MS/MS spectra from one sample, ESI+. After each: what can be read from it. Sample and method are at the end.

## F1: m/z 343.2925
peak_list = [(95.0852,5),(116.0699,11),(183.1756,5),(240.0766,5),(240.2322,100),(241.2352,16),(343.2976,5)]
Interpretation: Composition C19H39N2O3+; not identified further. RT = 9.0 min

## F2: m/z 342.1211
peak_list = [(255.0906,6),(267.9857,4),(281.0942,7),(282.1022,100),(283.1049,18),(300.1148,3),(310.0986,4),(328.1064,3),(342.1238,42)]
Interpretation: Assigned ions: 282.1022 C19H12N3+, 255.0906 C18H11N2+. C21H16N3O2+; most likely C21H15N3O2 as [M+H]+. No structure assigned. RT = 8.5 min.
Ranked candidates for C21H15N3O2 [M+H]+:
  COC(=O)c1cc2c([nH]c3ccccc32)c(-c2c[nH]c3ccccc23)n1 (0.45)
  COC(=O)c1cc2c([nH]c3ccccc32)c(-c2cc3ccccc3[nH]2)n1 (0.17)
  not listed (0.38)

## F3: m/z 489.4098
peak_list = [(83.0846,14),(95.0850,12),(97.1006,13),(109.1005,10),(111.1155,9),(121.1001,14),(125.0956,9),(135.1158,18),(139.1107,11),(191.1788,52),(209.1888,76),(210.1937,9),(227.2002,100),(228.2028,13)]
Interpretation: Assigned ions: 227.2002 C14H27O2+, 209.1888 C14H25O+, 191.1788 C14H23+, 135.1158 C10H15+, 121.1001 C9H13+, 83.0846 C6H11+. Composition C28H57O6+; not identified further. RT = 11.8 min

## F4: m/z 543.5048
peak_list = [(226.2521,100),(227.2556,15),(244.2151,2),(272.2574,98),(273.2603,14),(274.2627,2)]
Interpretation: Fragments: 272.2574 C16H34NO2+, 226.2521 C15H32N+. Composition C32H67N2O4+; not identified further. RT = 10.5 min

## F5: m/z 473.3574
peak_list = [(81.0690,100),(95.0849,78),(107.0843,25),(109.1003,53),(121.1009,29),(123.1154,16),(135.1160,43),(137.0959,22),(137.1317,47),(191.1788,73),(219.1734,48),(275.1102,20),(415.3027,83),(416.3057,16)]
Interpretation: Assigned ions: 191.1788 C14H23+, 109.1003 C8H13+, 95.0849 C7H11+, 81.0690 C6H9+. Composition C30H49O4+; not identified further. RT = 12.3 min

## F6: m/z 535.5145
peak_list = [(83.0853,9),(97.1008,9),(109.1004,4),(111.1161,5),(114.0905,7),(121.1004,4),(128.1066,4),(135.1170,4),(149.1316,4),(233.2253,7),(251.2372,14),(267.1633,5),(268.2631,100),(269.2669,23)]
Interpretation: Fragment formulas: 268.2631 C17H34NO+, 251.2372 C17H31O+, 97.1008 C7H13+, 83.0853 C6H11+. Composition C34H67N2O2+; not identified further. RT = 14.1 min

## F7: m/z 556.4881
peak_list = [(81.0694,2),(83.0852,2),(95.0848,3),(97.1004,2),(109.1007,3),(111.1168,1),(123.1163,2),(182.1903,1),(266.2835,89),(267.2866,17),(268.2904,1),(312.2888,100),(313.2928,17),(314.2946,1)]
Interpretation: Ion formula probably C33H66NO5+. RT = 11.7 min

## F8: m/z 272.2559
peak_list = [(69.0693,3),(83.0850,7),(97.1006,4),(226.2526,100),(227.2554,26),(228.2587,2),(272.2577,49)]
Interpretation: Fragments: 226.2526 C15H32N+, 97.1006 C7H13+, 83.0850 C6H11+. Composition C16H34NO2+; not identified further. RT = 10.4 min

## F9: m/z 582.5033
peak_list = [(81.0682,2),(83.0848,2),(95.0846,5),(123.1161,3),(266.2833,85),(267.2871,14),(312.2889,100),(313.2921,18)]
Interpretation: Assigned ions: 312.2889 C19H38NO2+, 266.2833 C18H36N+, 95.0846 C7H11+. Composition C35H68NO5+; not identified further. RT = 11.8 min

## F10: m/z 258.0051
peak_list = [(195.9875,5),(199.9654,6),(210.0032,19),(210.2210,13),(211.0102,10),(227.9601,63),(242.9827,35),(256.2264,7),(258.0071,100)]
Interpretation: Main product ions: 227.9601 C8H6NOS3+, 210.0032 C9H8NOS2+, 199.9654 C7H6NS3+, 195.9875 C8H6NOS2+. C10H12NOS3+; most likely C10H11NOS3 as [M+H]+. No structure assigned. RT = 9.3 min.
Ranked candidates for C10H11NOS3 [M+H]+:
  CSc1cc(O)c(SC)c2sc(C)nc12 (in silico) (0.09)
  COc1cc(SC)c2nc(SC)sc2c1 (in silico) (0.09)
  not listed (0.82)

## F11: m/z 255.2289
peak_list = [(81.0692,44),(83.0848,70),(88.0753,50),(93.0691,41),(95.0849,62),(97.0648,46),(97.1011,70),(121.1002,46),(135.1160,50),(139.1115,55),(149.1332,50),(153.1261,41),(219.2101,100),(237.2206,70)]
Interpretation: Fragments: 237.2206 C16H29O+, 219.2101 C16H27+, 139.1115 C9H15O+, 97.1011 C7H13+, 95.0849 C7H11+, 83.0848 C6H11+. Composition C16H31O2+; not identified further. RT = 14.6 min

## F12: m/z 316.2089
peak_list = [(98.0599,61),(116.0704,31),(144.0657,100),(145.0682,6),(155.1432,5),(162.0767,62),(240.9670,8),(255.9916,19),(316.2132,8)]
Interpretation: Peaks explained: 144.0657 C6H10NO3+, 116.0704 C5H10NO2+, 98.0599 C5H8NO+. aminoadipic-acid-C10:0, C16H29NO5, [M+H]+, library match (level 2). SMILES CCCCCCCCCC(=O)NC(CCCC(=O)O)C(=O)O. RT = 8.8 min

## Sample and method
Sample origin: Burkholderia
MS platform: impact
Preparation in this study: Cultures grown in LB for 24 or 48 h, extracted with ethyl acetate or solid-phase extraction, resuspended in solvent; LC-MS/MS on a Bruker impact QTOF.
Genotype: hmgA variant
Medium: LB
Strain: Burkholderia cenocepacia J2315 hmgA variant
Time: 48 h
Extract: ethyl acetate
Project: Burkholderia trimethoprim LB
Tags: Burkholderia, Trimethoprim
